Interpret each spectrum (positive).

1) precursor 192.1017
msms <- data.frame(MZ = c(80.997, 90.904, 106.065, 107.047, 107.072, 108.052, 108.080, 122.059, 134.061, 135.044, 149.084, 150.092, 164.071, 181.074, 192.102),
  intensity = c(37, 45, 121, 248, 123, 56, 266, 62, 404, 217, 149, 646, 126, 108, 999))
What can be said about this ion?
The ion is C11H14NO2+. Likely class: Pyridines and derivatives. (p = 1.00). It comes off at 205 s.

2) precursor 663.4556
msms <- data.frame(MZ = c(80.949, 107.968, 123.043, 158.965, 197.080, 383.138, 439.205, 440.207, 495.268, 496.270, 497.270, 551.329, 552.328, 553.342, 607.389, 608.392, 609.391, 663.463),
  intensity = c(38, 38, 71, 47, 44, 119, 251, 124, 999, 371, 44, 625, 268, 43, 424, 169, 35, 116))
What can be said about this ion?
Putatively Tris(2,4-di-tert-butylphenyl)phosphate (C42H63O4P, [M+H]+): CC(C)(C)c1ccc(OP(=O)(Oc2ccc(C(C)(C)C)cc2C(C)(C)C)Oc2ccc(C(C)(C)C)cc2C(C)(C)C)c(C(C)(C)C)c1. (Organic phosphoric acids and derivatives). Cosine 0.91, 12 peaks. It comes off at 686 s.

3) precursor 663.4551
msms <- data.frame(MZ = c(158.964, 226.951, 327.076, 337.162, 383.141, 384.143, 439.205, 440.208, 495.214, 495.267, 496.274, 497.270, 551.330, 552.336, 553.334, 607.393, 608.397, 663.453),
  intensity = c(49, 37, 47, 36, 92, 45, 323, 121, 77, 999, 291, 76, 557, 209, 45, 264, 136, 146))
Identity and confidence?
[M+H]+ of Tris(2,4-di-tert-butylphenyl)phosphate (C42H63O4P); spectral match. c1(C(C)(C)C)cc(C(C)(C)C)ccc1OP(=O)(Oc1ccc(C(C)(C)C)cc1C(C)(C)C)Oc1ccc(C(C)(C)C)cc1C(C)(C)C. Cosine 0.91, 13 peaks. It comes off at 688 s.

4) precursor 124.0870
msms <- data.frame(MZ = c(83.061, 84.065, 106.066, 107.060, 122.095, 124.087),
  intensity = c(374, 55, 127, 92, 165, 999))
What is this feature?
The ion is C6H10N3+. (p = 0.96). It comes off at 729 s.

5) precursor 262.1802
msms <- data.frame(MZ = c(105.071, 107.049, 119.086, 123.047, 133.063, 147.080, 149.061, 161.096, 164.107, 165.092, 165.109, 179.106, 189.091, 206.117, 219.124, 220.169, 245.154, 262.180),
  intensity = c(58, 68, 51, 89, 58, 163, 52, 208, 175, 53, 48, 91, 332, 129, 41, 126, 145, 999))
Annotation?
The ion is C16H24NO2+. (p = 0.98). It comes off at 729 s.

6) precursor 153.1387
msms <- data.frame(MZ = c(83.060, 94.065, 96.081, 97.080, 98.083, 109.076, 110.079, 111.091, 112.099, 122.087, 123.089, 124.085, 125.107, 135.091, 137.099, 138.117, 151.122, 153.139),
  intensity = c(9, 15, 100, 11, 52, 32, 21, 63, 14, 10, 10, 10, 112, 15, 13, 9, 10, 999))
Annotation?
Level 3: C9H16N2 | [M+H]+ | 1,8-Diazabicyclo[5.4.0]undec-7-ene or isomer | C1CCC2=NCCCN2CC1. (Organoheterocyclic compounds > Azepanes). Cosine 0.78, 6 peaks. It comes off at 730 s.

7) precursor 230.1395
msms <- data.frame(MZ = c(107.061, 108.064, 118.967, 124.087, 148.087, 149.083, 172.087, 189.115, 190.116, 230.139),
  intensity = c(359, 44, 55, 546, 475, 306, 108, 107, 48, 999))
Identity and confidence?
The ion is C12H16N5+. Likely class: Diazines. (p = 1.00). It comes off at 735 s.

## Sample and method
Instrument: maXis
Method: C18 positive ESI maXis
Run type: blank
Project: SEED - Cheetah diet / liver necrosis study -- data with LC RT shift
